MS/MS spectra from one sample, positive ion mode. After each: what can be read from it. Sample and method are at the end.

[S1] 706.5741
95.0854,3.0
97.1010,3.5
99.1171,3.7
109.1013,3.5
123.1167,3.4
184.0739,7.0 [C5H15NO4P+]
239.2375,8.8 [C16H31O+]
282.2795,19.4 [C18H36NO+]
297.2782,5.0 [C19H37O2+]
313.2740,10.9 [C19H37O3+]
314.2770,14.7
315.2802,9.2
393.2946,3.0
565.5557,100.0 [C37H73O3+ loss of C2H8NO4P]
Composition C39H81NO7P+; not identified further. Class: Glycerophospholipids. Observed at 23.4 min.

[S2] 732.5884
95.0854,4.8 [C7H11+]
97.1010,4.6 [C7H13+]
135.1172,4.0
293.2841,7.6 [C20H37O+]
336.3269,13.1 [C22H42NO+]
339.2899,25.7 [C21H39O3+]
340.2937,41.8
341.2961,25.8
367.3215,14.0 [C23H43O3+]
368.3246,24.0
369.3276,17.9
393.2967,5.9
394.2969,4.7 [C23H40NO4+]
591.5723,100.0 [C39H75O3+ loss of C2H8NO4P]
Ion C41H83NO7P+, likely [M+H]+ of C41H82NO7P; structure open. Class: Glycerophospholipids. Observed at 23.4 min.

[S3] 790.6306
184.0389,100.0 [C11H6NO2+]
184.9025,7.0
591.7338,2.2
605.6344,28.7
732.6398,20.1
747.6375,4.2
Composition C44H89NO8P+; not identified further. Class: Glycerophospholipids. Observed at 23.4 min.

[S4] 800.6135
95.0854,7.8 [C7H11+]
97.1011,5.4 [C7H13+]
109.1012,6.4 [C8H13+]
111.1170,3.5
121.1012,5.0 [C9H13+]
123.1170,3.5
135.1170,5.2 [C10H15+]
149.1327,2.9
184.0735,49.8 [C5H15NO4P+]
265.2531,8.1 [C18H33O+]
308.2955,4.6 [C20H38NO+]
321.3159,10.3 [C22H41O+]
339.2899,3.2
659.5986,100.0 [C43H79O4+ loss of C2H8NO4P]
Composition C45H87NO8P+; not identified further. Class: Glycerophospholipids. Observed at 23.7 min.

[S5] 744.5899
95.0853,3.8
97.1009,3.4
109.1012,3.4
135.1170,3.3
184.0735,4.0
280.3002,8.4 [C19H38N+]
293.2841,3.9
339.2897,9.0 [C21H39O3+]
353.3055,18.4 [C22H41O3+]
364.2625,5.0 [C18H39NO4P+]
367.3209,100.0 [C23H43O3+]
378.2773,15.5 [C19H41NO4P+]
381.3369,28.1 [C24H45O3+]
392.2930,3.3
Ion C42H83NO7P+, likely [M+H]+ of C42H82NO7P; structure open. Class: Glycerophospholipids. Observed at 23.7 min.

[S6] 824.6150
91.0540,8.1 [C7H7+]
95.0853,13.4 [C7H11+]
105.0698,8.1 [C8H9+]
109.1011,9.4 [C8H13+]
119.0856,11.8 [C9H11+]
133.1013,9.7 [C10H13+]
164.0085,6.8
184.0735,23.5 [C5H15NO4P+]
203.1797,15.2 [C15H23+]
330.2795,9.4 [C22H36NO+]
397.3680,100.0 [C25H49O3+]
451.3790,8.0 [C28H51O4+]
683.5974,75.3 [C45H79O4+ loss of C2H8NO4P]
824.6079,14.9 [precursor]
Composition C47H87NO8P+; not identified further. Class: Glycerophospholipids. Observed at 23.8 min.

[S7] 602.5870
224.2376,3.5
236.2377,29.9 [C16H30N+]
252.2689,13.1 [C17H34N+]
254.2481,5.2 [C16H32NO+]
264.2689,100.0 [C18H34N+]
282.2794,18.4 [C18H36NO+]
584.5767,2.2
[M+H-H2O]+ of Cer 18:1;O2/22:1, C40H77NO3 (rule-based lipid annotation). Observed at 23.8 min.

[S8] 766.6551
252.2690,10.9 [C17H34N+]
264.2690,100.0 [C18H34N+]
282.2795,10.4 [C18H36NO+]
340.3579,2.4
586.5928,2.0
588.6088,4.7 [C40H78NO+ loss of C6H10O6]
604.6031,3.2
Ion C46H88NO7+, likely [M+H-H2O]+ of C46H89NO8; structure open. Class: Sphingolipids. Observed at 23.8 min.

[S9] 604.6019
236.2376,2.2
252.2688,11.6 [C17H34N+]
264.2690,100.0 [C18H34N+]
265.2723,3.6
282.2794,19.5 [C18H36NO+]
340.3582,2.1
586.5924,2.3
ceramide; Cer 18:1;O2/22:0; C40H79NO3; [M+H-H2O]+. Observed at 23.9 min.

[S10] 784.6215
95.0854,5.4 [C7H11+]
97.1010,3.0
109.1013,3.9
121.1013,3.3
135.1171,2.9
164.0086,3.6
294.3160,9.5 [C20H40N+]
339.2902,4.5 [C21H39O3+]
390.2781,5.0 [C20H41NO4P+]
392.2934,17.7 [C20H43NO4P+]
393.3374,100.0 [C25H45O3+]
395.3525,29.3 [C25H47O3+]
421.3683,5.5 [C27H49O3+]
620.6061,2.8
Ion C45H87NO7P+, likely [M+H]+ of C45H86NO7P; structure open. Class: Glycerophospholipids. Observed at 24.3 min.

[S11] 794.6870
252.2693,12.8 [C17H34N+]
264.2693,100.0 [C18H34N+]
265.2726,10.3
282.2799,11.9 [C18H36NO+]
368.3899,2.9
616.6407,4.4 [C42H82NO+ loss of C6H10O6]
632.6356,2.3
Ion C48H92NO7+, likely [M+H-H2O]+ of C48H93NO8; structure open. Class: Sphingolipids. Observed at 24.7 min.

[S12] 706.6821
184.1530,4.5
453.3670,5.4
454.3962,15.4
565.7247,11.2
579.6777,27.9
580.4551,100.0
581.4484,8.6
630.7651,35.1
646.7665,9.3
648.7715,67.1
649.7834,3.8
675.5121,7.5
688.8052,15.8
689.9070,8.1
Not annotated. Observed at 24.7 min.

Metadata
Organism or sample type: Homo sapiens
Acquired on: LTQ Orbitrap Velos
This injection: genotype: ZIKV NS4B expression; material: cultured cells (lipid extract); method: positive ion mode lipidomics, LC-MS/MS; strain: HEK293T cell line
Title: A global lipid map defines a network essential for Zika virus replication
